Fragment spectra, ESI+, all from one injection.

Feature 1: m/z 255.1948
(57.0706, 15%) C4H9+ loss of C11H18O3, (79.0547, 8%) C6H7+ loss of C9H20O3, (81.0704, 9%) C6H9+ loss of C9H18O3, (83.0861, 6%) C6H11+ loss of C9H16O3, (85.1016, 63%) C6H13+ loss of C9H14O3, (93.0705, 7%) C7H9+ loss of C8H18O3, (95.0857, 15%) C7H11+ loss of C8H16O3, (97.1014, 6%) C7H13+ loss of C8H14O3, (107.0858, 17%) C8H11+ loss of C7H16O3, (109.1010, 6%) C8H13+ loss of C7H14O3, (113.0960, 100%) C7H13O+ loss of C8H14O2, (121.1015, 6%) C9H13+ loss of C6H14O3, (130.1227, 8%), (131.0853, 7%) C10H11+ loss of C5H16O3, (135.0802, 8%) C9H11O+ loss of C6H16O2, (135.1168, 6%) C10H15+ loss of C5H12O3, (149.0954, 14%), (178.1667, 8%), (191.1763, 7%), (201.1628, 14%) C15H21+ loss of 3 H2O, (219.1734, 35%) C15H23O+ loss of 2 H2O, (237.1834, 27%) C15H25O2+ loss of H2O
Ion formula C15H27O3+; adduct and structure open. It comes off at 67.4 min.

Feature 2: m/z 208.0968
(84.9599, 4%), (120.0806, 100%) C8H10N+ phenylalanine immonium, (162.0905, 11%) C10H12NO+ loss of CH2O2, (166.0856, 30%) C9H12NO2+ loss of C2H2O
[M+H]+ of N-acetylphenylalanine (C11H13NO3); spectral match. CC(=O)NC(Cc1ccccc1)C(=O)O. It comes off at 67.4 min.

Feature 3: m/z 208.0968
(84.9601, 4%), (120.0806, 100%) C8H10N+ phenylalanine immonium, (162.0903, 13%) C10H12NO+ loss of CH2O2, (166.0856, 30%) C9H12NO2+ loss of C2H2O
Level 2: N-acetylphenylalanine | C11H13NO3 | [M+H]+ | CC(=O)NC(Cc1ccccc1)C(=O)O. It comes off at 67.4 min.

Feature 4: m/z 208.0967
(84.9601, 3%), (120.0806, 100%) C8H10N+ phenylalanine immonium, (162.0908, 13%) C10H12NO+ loss of CH2O2, (166.0856, 28%) C9H12NO2+ loss of C2H2O
Putatively N-acetylphenylalanine (C11H13NO3, [M+H]+): CC(=O)NC(Cc1ccccc1)C(=O)O. It comes off at 67.4 min.

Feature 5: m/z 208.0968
(84.9603, 3%), (120.0807, 100%) C8H10N+ phenylalanine immonium, (149.0590, 3%) C9H9O2+ from *C(Cc1ccccc1)C(=O)O, (162.0910, 13%) C10H12NO+ loss of CH2O2, (166.0857, 32%) C9H12NO2+ loss of C2H2O
[M+H]+, C11H13NO3, CC(=O)NC(Cc1ccccc1)C(=O)O, N-acetylphenylalanine [level 2]. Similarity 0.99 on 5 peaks. It comes off at 67.5 min.

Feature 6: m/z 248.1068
(90.9324, 2%), (92.0498, 3%) C6H6N+ loss of C11H8O, (128.0611, 3%) C10H8+•, (142.0642, 3%) C10H8N+ loss of C7H6O, (156.1381, 4%), (220.1108, 20%) C16H14N+ loss of CO, (237.0924, 2%), (248.1061, 100%) C17H14NO+ precursor
Likely formula C17H13NO ([M+H]+, ion C17H14NO+). It comes off at 67.4 min.

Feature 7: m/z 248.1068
(92.0496, 6%) C6H6N+ loss of C11H8O, (128.0619, 2%) C10H8+•, (142.0646, 3%) C10H8N+ loss of C7H6O, (156.1377, 3%), (219.1023, 2%) C16H13N+•, (220.1114, 19%) C16H14N+ loss of CO, (248.1060, 100%) C17H14NO+ precursor
Likely formula C17H13NO ([M+H]+, ion C17H14NO+). It comes off at 67.5 min.

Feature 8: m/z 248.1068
(92.0499, 5%) C6H6N+ loss of C11H8O, (93.9465, 3%), (100.0758, 2%), (128.0616, 2%), (142.0639, 3%) C10H8N+ loss of C7H6O, (156.1372, 5%), (192.8377, 2%), (219.1017, 3%), (220.1108, 24%) C16H14N+ loss of CO, (248.1059, 100%) C17H14NO+ precursor
Likely formula C17H13NO ([M+H]+, ion C17H14NO+). It comes off at 67.4 min.

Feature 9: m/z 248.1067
(92.0497, 6%) C6H6N+ loss of C11H8O, (128.0618, 3%) C10H8+•, (130.9723, 2%), (142.0648, 2%) C10H8N+ loss of C7H6O, (156.1374, 2%), (195.8896, 2%), (220.1109, 21%) C16H14N+ loss of CO, (248.1060, 100%) C17H14NO+ precursor
Likely formula C17H13NO ([M+H]+, ion C17H14NO+). It comes off at 67.4 min.

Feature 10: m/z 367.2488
(53.0530, 3%), (57.0707, 25%) C4H9+, (65.9418, 3%), (96.0150, 3%), (98.0694, 3%), (130.1587, 25%) C8H20N+, (145.0404, 6%), (156.1378, 20%) C9H18NO+, (173.1647, 7%) C9H21N2O+ loss of C13H10N2, (238.0967, 100%) C14H12N3O+ loss of C8H19N, (274.1910, 5%) C16H24N3O+ loss of C6H7N, (315.2211, 4%), (367.2495, 14%) C22H31N4O+ precursor
Likely formula C22H30N4O ([M+H]+, ion C22H31N4O+). It comes off at 67.4 min.

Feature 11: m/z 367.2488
(57.0708, 27%) C4H9+, (100.0760, 9%) C5H10NO+, (130.1586, 27%) C8H20N+, (145.0383, 4%) C8H5N2O+, (156.1377, 14%) C9H18NO+, (188.9486, 5%), (238.0964, 100%) C14H12N3O+ loss of C8H19N, (274.1888, 5%), (367.2480, 13%) C22H31N4O+ precursor
Likely formula C22H30N4O ([M+H]+, ion C22H31N4O+). It comes off at 67.4 min.

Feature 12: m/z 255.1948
(57.0709, 8%), (69.0707, 6%) C5H9+ loss of C10H18O3, (79.0549, 8%) C6H7+ loss of C9H20O3, (81.0704, 11%) C6H9+ loss of C9H18O3, (83.0861, 9%) C6H11+ loss of C9H16O3, (85.1016, 60%) C6H13+ loss of C9H14O3, (93.0704, 7%) C7H9+ loss of C8H18O3, (95.0862, 13%) C7H11+ loss of C8H16O3, (107.0859, 14%) C8H11+ loss of C7H16O3, (109.0650, 7%) C7H9O+ loss of C8H18O2, (113.0960, 100%) C7H13O+ loss of C8H14O2, (121.1013, 14%) C9H13+ loss of C6H14O3, (130.1229, 10%), (131.0856, 7%) C10H11+ loss of C5H16O3, (135.0803, 8%) C9H11O+ loss of C6H16O2, (149.0963, 12%), (153.0906, 8%) C9H13O2+ loss of C6H14O, (191.1804, 8%), (201.1625, 7%) C15H21+ loss of 3 H2O, (202.1676, 5%), (219.1737, 31%) C15H23O+ loss of 2 H2O, (237.1831, 24%) C15H25O2+ loss of H2O
Ion formula C15H27O3+; adduct and structure open. It comes off at 67.5 min.

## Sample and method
Organism: Streptomyces coelicolor
Instrument: Diones UltiMate 3000
Preparation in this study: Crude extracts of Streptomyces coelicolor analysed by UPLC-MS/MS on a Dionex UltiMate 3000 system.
Title: Streptomyces data August 2019
Repository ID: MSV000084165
